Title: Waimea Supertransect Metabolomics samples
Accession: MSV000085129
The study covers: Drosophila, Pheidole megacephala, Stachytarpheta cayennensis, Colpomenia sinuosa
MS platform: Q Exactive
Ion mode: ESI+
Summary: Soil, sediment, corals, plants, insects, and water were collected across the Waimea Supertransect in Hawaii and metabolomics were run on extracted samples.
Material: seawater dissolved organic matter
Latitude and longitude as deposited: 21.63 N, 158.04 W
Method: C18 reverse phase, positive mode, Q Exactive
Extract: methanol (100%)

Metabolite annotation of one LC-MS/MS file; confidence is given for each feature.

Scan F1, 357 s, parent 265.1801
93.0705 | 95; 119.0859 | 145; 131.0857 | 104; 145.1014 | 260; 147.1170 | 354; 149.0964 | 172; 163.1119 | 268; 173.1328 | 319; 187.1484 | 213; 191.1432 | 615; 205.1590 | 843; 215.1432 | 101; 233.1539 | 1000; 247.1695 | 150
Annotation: C16H25O3+; most likely C16H24O3 as [M+H]+. No structure assigned.
Peak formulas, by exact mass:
93.0705 = C7H9+
119.0859 = C9H11+
131.0857 = C10H11+
145.1014 = C11H13+
147.1170 = C11H15+
149.0964 = C10H13O+
163.1119 = C11H15O+
173.1328 = C13H17+
187.1484 = C14H19+
191.1432 = C13H19O+
205.1590 = C14H21O+
215.1432 = C15H19O+
233.1539 = C15H21O2+
247.1695 = C16H23O2+

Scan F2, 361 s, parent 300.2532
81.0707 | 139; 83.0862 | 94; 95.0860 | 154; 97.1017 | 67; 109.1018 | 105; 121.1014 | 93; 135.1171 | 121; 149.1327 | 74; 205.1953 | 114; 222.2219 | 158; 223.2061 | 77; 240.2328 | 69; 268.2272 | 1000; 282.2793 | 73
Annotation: C17H34NO3+; most likely C17H33NO3 as [M+H]+. No structure assigned.
Peak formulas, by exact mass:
81.0707 = C6H9+
83.0862 = C6H11+
95.0860 = C7H11+
97.1017 = C7H13+
109.1018 = C8H13+
121.1014 = C9H13+
135.1171 = C10H15+
149.1327 = C11H17+
205.1953 = C15H25+
222.2219 = C15H28N+
223.2061 = C15H27O+
240.2328 = C15H30NO+
268.2272 = C16H30NO2+

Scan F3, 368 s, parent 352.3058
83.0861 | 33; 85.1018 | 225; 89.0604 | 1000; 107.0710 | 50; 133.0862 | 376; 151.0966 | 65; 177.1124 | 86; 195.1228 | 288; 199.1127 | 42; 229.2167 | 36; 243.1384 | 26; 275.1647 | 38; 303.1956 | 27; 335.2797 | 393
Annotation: C18H42NO5+; most likely C18H38O5 as [M+NH4]+. No structure assigned.
Peak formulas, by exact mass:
85.1018 = C6H13+
107.0710 = C4H11O3+
151.0966 = C6H15O4+
195.1228 = C8H19O5+
335.2797 = C18H39O5+
Chance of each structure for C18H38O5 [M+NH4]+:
2-[2-[2-(2-decoxyethoxy)ethoxy]ethoxy]ethanol, CCCCCCCCCCOCCOCCOCCOCCO (37%)
2-[2-[2-[2-(8-methylnonoxy)ethoxy]ethoxy]ethoxy]ethanol, CC(C)CCCCCCCOCCOCCOCCOCCO (5%)
other (58%)

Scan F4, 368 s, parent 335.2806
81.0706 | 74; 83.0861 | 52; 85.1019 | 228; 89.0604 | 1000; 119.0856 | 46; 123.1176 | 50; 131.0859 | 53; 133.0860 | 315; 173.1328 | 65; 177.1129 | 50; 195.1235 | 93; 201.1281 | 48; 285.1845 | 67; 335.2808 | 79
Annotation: C18H39O5+; most likely C18H38O5 as [M+H]+. No structure assigned.
Peak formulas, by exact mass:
81.0706 = C6H9+
83.0861 = C6H11+
85.1019 = C6H13+
119.0856 = C9H11+
123.1176 = C9H15+
131.0859 = C10H11+
173.1328 = C13H17+
195.1235 = C8H19O5+
335.2808 = C18H39O5+ precursor
Chance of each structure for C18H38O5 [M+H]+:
2-[2-[2-(2-decoxyethoxy)ethoxy]ethoxy]ethanol, CCCCCCCCCCOCCOCCOCCOCCO (30%)
2-[2-[2-[2-(3-methylnonoxy)ethoxy]ethoxy]ethoxy]ethanol, CCCCCCC(C)CCOCCOCCOCCOCCO (7%)
2-[2-[2-[2-(8-methylnonoxy)ethoxy]ethoxy]ethoxy]ethanol, CC(C)CCCCCCCOCCOCCOCCOCCO (6%)
2-[2-[2-[2-(7-methylnonoxy)ethoxy]ethoxy]ethoxy]ethanol, CCC(C)CCCCCCOCCOCCOCCOCCO (3%)
other (54%)

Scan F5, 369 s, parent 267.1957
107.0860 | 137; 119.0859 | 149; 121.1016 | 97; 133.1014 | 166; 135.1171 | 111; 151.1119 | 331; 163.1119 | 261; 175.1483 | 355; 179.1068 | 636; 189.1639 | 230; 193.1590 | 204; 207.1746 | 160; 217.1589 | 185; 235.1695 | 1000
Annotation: C16H27O3+; most likely C16H26O3 as [M+H]+. No structure assigned.
Peak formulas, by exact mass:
107.0860 = C8H11+
119.0859 = C9H11+
121.1016 = C9H13+
133.1014 = C10H13+
135.1171 = C10H15+
151.1119 = C10H15O+
163.1119 = C11H15O+
175.1483 = C13H19+
179.1068 = C11H15O2+
189.1639 = C14H21+
193.1590 = C13H21O+
207.1746 = C14H23O+
217.1589 = C15H21O+
235.1695 = C15H23O2+

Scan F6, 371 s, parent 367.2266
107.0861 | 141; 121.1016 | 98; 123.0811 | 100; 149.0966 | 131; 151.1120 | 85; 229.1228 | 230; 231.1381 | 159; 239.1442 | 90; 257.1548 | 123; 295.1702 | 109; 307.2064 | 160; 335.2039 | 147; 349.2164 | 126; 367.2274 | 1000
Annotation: Ion formula C24H31O3+; adduct and structure open.
Peak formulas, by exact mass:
107.0861 = C8H11+
121.1016 = C9H13+
123.0811 = C8H11O+
149.0966 = C10H13O+
151.1120 = C10H15O+
229.1228 = C15H17O2+
231.1381 = C15H19O2+
239.1442 = C17H19O+
257.1548 = C17H21O2+
295.1702 = C20H23O2+
307.2064 = C22H27O+
335.2039 = C23H27O2+
349.2164 = C24H29O2+
367.2274 = C24H31O3+ precursor

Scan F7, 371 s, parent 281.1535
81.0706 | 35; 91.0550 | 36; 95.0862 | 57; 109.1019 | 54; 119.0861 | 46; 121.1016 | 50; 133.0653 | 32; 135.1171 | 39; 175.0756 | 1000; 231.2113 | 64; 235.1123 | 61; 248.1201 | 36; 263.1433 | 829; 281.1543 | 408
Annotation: C19H21O2+; most likely C19H20O2 as [M+H]+. No structure assigned.
Peak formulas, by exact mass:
95.0862 = C7H11+
109.1019 = C8H13+
119.0861 = C9H11+
121.1016 = C9H13+
175.0756 = C11H11O2+
235.1123 = C17H15O+
263.1433 = C19H19O+
281.1543 = C19H21O2+ precursor

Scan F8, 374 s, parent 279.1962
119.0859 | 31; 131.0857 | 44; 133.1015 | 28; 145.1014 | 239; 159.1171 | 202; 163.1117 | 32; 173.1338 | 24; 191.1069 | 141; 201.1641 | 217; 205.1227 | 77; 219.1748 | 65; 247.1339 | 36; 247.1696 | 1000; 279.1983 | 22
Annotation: Ion formula C17H27O3+; adduct and structure open.
Peak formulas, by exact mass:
131.0857 = C10H11+
145.1014 = C11H13+
159.1171 = C12H15+
191.1069 = C12H15O2+
201.1641 = C15H21+
205.1227 = C13H17O2+
219.1748 = C15H23O+
247.1696 = C16H23O2+
279.1983 = C17H27O3+ precursor

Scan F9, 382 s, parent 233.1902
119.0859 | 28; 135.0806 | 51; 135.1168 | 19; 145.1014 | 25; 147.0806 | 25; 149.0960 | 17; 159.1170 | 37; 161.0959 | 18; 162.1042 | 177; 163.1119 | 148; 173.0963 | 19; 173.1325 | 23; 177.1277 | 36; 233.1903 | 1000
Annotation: Ion formula C16H25O+; adduct and structure open.
Peak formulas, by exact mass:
119.0859 = C9H11+
135.0806 = C9H11O+
135.1168 = C10H15+
145.1014 = C11H13+
147.0806 = C10H11O+
149.0960 = C10H13O+
159.1170 = C12H15+
161.0959 = C11H13O+
162.1042 = C11H14O+•
163.1119 = C11H15O+
173.1325 = C13H17+
177.1277 = C12H17O+
233.1903 = C16H25O+ precursor

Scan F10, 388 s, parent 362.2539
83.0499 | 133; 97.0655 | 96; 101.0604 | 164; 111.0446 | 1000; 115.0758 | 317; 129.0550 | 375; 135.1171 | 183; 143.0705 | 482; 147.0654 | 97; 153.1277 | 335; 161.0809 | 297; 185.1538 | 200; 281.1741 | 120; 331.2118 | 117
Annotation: C18H36NO6+; most likely C18H32O6 as [M+NH4]+. No structure assigned. Class: Fatty Acyls.
Peak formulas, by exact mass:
83.0499 = C5H7O+
97.0655 = C6H9O+
101.0604 = C5H9O2+
111.0446 = C6H7O2+
115.0758 = C6H11O2+
129.0550 = C6H9O3+
135.1171 = C10H15+
143.0705 = C7H11O3+
147.0654 = C6H11O4+
153.1277 = C10H17O+
161.0809 = C7H13O4+
185.1538 = C11H21O2+
331.2118 = C17H31O6+

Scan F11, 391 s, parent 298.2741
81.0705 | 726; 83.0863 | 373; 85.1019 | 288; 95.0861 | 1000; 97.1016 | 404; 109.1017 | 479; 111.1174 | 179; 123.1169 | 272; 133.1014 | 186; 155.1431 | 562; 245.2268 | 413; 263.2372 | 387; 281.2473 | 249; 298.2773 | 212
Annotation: Ion formula C18H36NO2+; adduct and structure open.
Peak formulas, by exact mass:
81.0705 = C6H9+
83.0863 = C6H11+
85.1019 = C6H13+
95.0861 = C7H11+
97.1016 = C7H13+
109.1017 = C8H13+
111.1174 = C8H15+
123.1169 = C9H15+
133.1014 = C10H13+
155.1431 = C10H19O+
245.2268 = C18H29+
263.2372 = C18H31O+
281.2473 = C18H33O2+
298.2773 = C18H36NO2+ precursor

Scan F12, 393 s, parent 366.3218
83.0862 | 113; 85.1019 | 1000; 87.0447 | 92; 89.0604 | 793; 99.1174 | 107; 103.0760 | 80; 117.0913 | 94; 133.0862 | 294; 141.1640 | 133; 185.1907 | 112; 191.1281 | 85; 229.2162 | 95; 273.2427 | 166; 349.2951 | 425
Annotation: C19H44NO5+; most likely C19H40O5 as [M+NH4]+. No structure assigned.
Peak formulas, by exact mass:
83.0862 = C6H11+
85.1019 = C6H13+
87.0447 = C4H7O2+
99.1174 = C7H15+
103.0760 = C5H11O2+
117.0913 = C6H13O2+
141.1640 = C10H21+
185.1907 = C12H25O+
191.1281 = C9H19O4+
273.2427 = C16H33O3+
349.2951 = C19H41O5+

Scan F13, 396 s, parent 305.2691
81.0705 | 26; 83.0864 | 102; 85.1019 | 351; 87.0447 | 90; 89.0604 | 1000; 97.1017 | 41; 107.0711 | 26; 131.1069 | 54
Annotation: C17H37O4+; most likely C17H36O4 as [M+H]+. No structure assigned. Class: Organooxygen compounds.
Peak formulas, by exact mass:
83.0864 = C6H11+
85.1019 = C6H13+
87.0447 = C4H7O2+
97.1017 = C7H13+
131.1069 = C7H15O2+
Chance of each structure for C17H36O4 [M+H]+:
CCCCCCCCCCOCCOCCOCC(C)O (in silico) (17%)
CCCCCCCCCCOCCOCCOCCCO (in silico) (3%)
other (80%)

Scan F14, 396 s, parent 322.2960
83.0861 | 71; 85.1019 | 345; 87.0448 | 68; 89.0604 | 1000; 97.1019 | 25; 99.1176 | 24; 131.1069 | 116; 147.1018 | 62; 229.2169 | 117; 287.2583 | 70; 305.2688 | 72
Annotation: C17H40NO4+; most likely C17H36O4 as [M+NH4]+. No structure assigned.
Peak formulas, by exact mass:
83.0861 = C6H11+
85.1019 = C6H13+
87.0448 = C4H7O2+
131.1069 = C7H15O2+
147.1018 = C7H15O3+
229.2169 = C14H29O2+
287.2583 = C17H35O3+
305.2688 = C17H37O4+
Chance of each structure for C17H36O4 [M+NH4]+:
CCCCCCCCCCOCCOCCOCC(C)O (in silico) (16%)
other (84%)

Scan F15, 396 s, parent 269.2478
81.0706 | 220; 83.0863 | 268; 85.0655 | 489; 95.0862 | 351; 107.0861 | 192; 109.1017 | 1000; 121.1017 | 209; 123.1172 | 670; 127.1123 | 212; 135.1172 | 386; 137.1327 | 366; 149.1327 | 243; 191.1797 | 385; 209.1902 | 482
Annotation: Ion formula C17H33O2+; adduct and structure open.
Peak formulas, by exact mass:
81.0706 = C6H9+
83.0863 = C6H11+
85.0655 = C5H9O+
95.0862 = C7H11+
107.0861 = C8H11+
109.1017 = C8H13+
121.1017 = C9H13+
123.1172 = C9H15+
127.1123 = C8H15O+
135.1172 = C10H15+
137.1327 = C10H17+
191.1797 = C14H23+
209.1902 = C14H25O+

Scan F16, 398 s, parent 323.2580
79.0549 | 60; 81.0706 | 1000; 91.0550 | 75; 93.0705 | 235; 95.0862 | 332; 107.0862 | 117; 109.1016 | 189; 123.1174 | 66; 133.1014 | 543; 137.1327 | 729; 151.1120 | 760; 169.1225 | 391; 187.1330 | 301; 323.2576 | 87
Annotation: C20H35O3+; most likely C20H34O3 as [M+H]+. No structure assigned.
Peak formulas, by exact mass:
79.0549 = C6H7+
81.0706 = C6H9+
91.0550 = C7H7+
93.0705 = C7H9+
95.0862 = C7H11+
107.0862 = C8H11+
109.1016 = C8H13+
123.1174 = C9H15+
133.1014 = C10H13+
137.1327 = C10H17+
151.1120 = C10H15O+
169.1225 = C10H17O2+
187.1330 = C10H19O3+
323.2576 = C20H35O3+ precursor

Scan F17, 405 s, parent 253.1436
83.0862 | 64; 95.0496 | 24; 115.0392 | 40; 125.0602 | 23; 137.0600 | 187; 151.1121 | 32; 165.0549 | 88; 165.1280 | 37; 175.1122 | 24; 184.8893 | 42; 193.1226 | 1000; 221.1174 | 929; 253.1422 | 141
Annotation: C14H21O4+; most likely C14H20O4 as [M+H]+. No structure assigned.
Peak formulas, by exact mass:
83.0862 = C6H11+
137.0600 = C8H9O2+
165.0549 = C9H9O3+
193.1226 = C12H17O2+
221.1174 = C13H17O3+
253.1422 = C14H21O4+ precursor
Chance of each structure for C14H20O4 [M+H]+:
COC(=O)CCC(=O)C1=C(C)C(=O)CCC1(C)C (in silico) (9%)
COC(=O)C1(C)CC2C(=O)CC1(C)C(=O)C2(C)C (7%)
other (84%)

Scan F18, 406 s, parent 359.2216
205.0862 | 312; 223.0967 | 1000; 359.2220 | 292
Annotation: Ion formula C22H31O4+; adduct and structure open.
Peak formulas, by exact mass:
205.0862 = C12H13O3+
223.0967 = C12H15O4+
359.2220 = C22H31O4+ precursor

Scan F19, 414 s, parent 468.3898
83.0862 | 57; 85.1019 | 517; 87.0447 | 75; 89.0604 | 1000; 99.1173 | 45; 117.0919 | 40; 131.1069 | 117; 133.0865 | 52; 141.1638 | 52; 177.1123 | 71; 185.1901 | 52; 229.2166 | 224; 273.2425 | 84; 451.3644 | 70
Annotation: C24H54NO7+; most likely C24H50O7 as [M+NH4]+. No structure assigned.
Peak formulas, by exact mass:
83.0862 = C6H11+
85.1019 = C6H13+
87.0447 = C4H7O2+
99.1173 = C7H15+
131.1069 = C7H15O2+
141.1638 = C10H21+
185.1901 = C12H25O+
229.2166 = C14H29O2+
451.3644 = C24H51O7+

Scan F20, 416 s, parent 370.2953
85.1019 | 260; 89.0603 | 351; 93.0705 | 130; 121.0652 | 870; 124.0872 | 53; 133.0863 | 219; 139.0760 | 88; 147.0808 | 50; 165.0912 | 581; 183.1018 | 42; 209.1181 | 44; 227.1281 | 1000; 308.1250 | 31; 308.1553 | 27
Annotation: C21H40NO4+; most likely C21H36O4 as [M+NH4]+. No structure assigned.
Peak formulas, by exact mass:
85.1019 = C6H13+
93.0705 = C7H9+
121.0652 = C8H9O+
139.0760 = C8H11O2+
147.0808 = C10H11O+
165.0912 = C10H13O2+
183.1018 = C10H15O3+
227.1281 = C12H19O4+
Chance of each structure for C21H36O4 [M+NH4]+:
CCCCCCC(C)(C)c1ccc(OCCOCCOCCO)cc1 (29%)
other (71%)

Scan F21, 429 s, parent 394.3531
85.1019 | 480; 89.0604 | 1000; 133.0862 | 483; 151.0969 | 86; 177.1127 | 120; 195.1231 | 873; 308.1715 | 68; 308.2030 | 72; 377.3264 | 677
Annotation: C21H48NO5+; most likely C21H44O5 as [M+NH4]+. No structure assigned. Class: Organooxygen compounds.
Peak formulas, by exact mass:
85.1019 = C6H13+
151.0969 = C6H15O4+
195.1231 = C8H19O5+
377.3264 = C21H45O5+
Chance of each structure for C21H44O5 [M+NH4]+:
2-[2-[2-(2-tridecoxyethoxy)ethoxy]ethoxy]ethanol, CCCCCCCCCCCCCOCCOCCOCCOCCO (26%)
2-[2-[2-[2-(11-methyldodecoxy)ethoxy]ethoxy]ethoxy]ethanol, CC(C)CCCCCCCCCCOCCOCCOCCOCCO (11%)
CCCCCCCCCC(C)CCOCCOCCOCCOCCO (in silico) (3%)
other (60%)

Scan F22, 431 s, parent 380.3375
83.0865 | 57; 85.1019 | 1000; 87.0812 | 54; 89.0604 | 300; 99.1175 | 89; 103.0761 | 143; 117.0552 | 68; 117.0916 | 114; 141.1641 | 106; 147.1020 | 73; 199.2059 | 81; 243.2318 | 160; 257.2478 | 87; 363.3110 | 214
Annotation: C20H46NO5+; most likely C20H42O5 as [M+NH4]+. No structure assigned. Class: Organooxygen compounds.
Peak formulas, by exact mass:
83.0865 = C6H11+
85.1019 = C6H13+
87.0812 = C5H11O+
99.1175 = C7H15+
103.0761 = C5H11O2+
117.0552 = C5H9O3+
117.0916 = C6H13O2+
141.1641 = C10H21+
147.1020 = C7H15O3+
199.2059 = C13H27O+
363.3110 = C20H43O5+
Chance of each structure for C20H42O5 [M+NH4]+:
3,6,9,12-Tetraoxatetracosan-1-ol, CCCCCCCCCCCCOCCOCCOCCOCCO (13%)
CCCCCCCCCCOCCCOCCCOCCOCCO (in silico) (5%)
CCCCCCCCCCOCC(C)OCC(C)OCCOCCO (in silico) (5%)
other (77%)

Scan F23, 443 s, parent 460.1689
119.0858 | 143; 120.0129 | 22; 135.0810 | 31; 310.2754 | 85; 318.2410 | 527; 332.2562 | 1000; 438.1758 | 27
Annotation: No confident match or formula.

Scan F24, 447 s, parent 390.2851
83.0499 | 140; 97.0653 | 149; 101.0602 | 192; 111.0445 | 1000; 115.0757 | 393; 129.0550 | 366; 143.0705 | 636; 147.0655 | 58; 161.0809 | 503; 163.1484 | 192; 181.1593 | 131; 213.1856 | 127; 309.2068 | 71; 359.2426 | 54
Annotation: C20H40NO6+; most likely C20H36O6 as [M+NH4]+. No structure assigned.
Peak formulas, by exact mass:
83.0499 = C5H7O+
97.0653 = C6H9O+
101.0602 = C5H9O2+
111.0445 = C6H7O2+
115.0757 = C6H11O2+
129.0550 = C6H9O3+
143.0705 = C7H11O3+
147.0655 = C6H11O4+
161.0809 = C7H13O4+
163.1484 = C12H19+
181.1593 = C12H21O+
213.1856 = C13H25O2+
309.2068 = C18H29O4+
359.2426 = C19H35O6+

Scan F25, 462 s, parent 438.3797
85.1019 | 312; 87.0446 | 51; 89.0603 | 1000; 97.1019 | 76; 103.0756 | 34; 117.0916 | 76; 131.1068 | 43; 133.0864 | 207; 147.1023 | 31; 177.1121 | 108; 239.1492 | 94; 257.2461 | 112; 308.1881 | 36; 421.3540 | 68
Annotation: C23H52NO6+; most likely C23H48O6 as [M+NH4]+. No structure assigned.
Peak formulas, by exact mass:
85.1019 = C6H13+
87.0446 = C4H7O2+
97.1019 = C7H13+
117.0916 = C6H13O2+
131.1068 = C7H15O2+
239.1492 = C10H23O6+
421.3540 = C23H49O6+
Chance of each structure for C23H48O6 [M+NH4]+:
2-[2-[2-[2-(2-tridecoxyethoxy)ethoxy]ethoxy]ethoxy]ethanol, CCCCCCCCCCCCCOCCOCCOCCOCCOCCO (30%)
other (70%)

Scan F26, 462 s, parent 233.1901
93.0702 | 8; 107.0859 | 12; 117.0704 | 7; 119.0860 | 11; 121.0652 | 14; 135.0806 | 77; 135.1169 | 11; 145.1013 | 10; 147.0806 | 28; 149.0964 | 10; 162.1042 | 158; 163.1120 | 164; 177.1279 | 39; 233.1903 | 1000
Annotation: Ion formula C16H25O+; adduct and structure open.
Peak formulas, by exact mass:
93.0702 = C7H9+
107.0859 = C8H11+
117.0704 = C9H9+
119.0860 = C9H11+
121.0652 = C8H9O+
135.0806 = C9H11O+
135.1169 = C10H15+
145.1013 = C11H13+
147.0806 = C10H11O+
149.0964 = C10H13O+
162.1042 = C11H14O+•
163.1120 = C11H15O+
177.1279 = C12H17O+
233.1903 = C16H25O+ precursor

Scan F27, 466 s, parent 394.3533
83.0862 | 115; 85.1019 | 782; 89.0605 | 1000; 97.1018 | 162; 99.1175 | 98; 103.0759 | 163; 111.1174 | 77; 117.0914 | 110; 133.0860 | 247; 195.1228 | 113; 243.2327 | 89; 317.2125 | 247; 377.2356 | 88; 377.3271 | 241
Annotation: C21H48NO5+; most likely C21H44O5 as [M+NH4]+. No structure assigned. Class: Organooxygen compounds.
Peak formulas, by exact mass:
83.0862 = C6H11+
85.1019 = C6H13+
97.1018 = C7H13+
99.1175 = C7H15+
103.0759 = C5H11O2+
111.1174 = C8H15+
117.0914 = C6H13O2+
195.1228 = C8H19O5+
377.3271 = C21H45O5+
Chance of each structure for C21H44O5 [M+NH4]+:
2-[2-[2-(2-tridecoxyethoxy)ethoxy]ethoxy]ethanol, CCCCCCCCCCCCCOCCOCCOCCOCCO (27%)
CCCCCCCCCCCCOCCCOCCOCCOCCO (in silico) (4%)
other (69%)

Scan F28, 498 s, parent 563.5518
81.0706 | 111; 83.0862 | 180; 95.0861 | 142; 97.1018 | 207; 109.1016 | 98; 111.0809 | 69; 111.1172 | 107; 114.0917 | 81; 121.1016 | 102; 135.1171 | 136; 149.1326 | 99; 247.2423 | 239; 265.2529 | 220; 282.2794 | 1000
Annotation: Ion formula C36H71N2O2+; adduct and structure open. Class: Fatty Acyls.
Peak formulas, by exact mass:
81.0706 = C6H9+
83.0862 = C6H11+
95.0861 = C7H11+
97.1018 = C7H13+
109.1016 = C8H13+
111.0809 = C7H11O+
111.1172 = C8H15+
114.0917 = C6H12NO+
121.1016 = C9H13+
135.1171 = C10H15+
149.1326 = C11H17+
247.2423 = C18H31+
265.2529 = C18H33O+
282.2794 = C18H36NO+

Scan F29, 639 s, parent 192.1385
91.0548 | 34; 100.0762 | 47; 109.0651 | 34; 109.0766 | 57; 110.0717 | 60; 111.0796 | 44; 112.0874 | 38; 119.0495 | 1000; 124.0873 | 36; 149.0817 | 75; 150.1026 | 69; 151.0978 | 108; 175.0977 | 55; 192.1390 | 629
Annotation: Ion formula C12H18NO+; adduct and structure open.
Peak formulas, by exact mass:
100.0762 = C5H10NO+
119.0495 = C8H7O+
192.1390 = C12H18NO+ precursor

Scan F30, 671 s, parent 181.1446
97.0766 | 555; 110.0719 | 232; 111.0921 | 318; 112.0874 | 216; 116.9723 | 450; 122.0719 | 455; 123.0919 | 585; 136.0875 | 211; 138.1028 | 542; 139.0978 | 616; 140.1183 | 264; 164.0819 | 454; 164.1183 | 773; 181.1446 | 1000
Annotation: Best ion formula, uncertain: C9H17N4+.
Peak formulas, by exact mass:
97.0766 = C5H9N2+
110.0719 = C5H8N3+
111.0921 = C6H11N2+
112.0874 = C5H10N3+
122.0719 = C6H8N3+
123.0919 = C7H11N2+
136.0875 = C7H10N3+
138.1028 = C7H12N3+
139.0978 = C6H11N4+
140.1183 = C7H14N3+
164.1183 = C9H14N3+
181.1446 = C9H17N4+ precursor
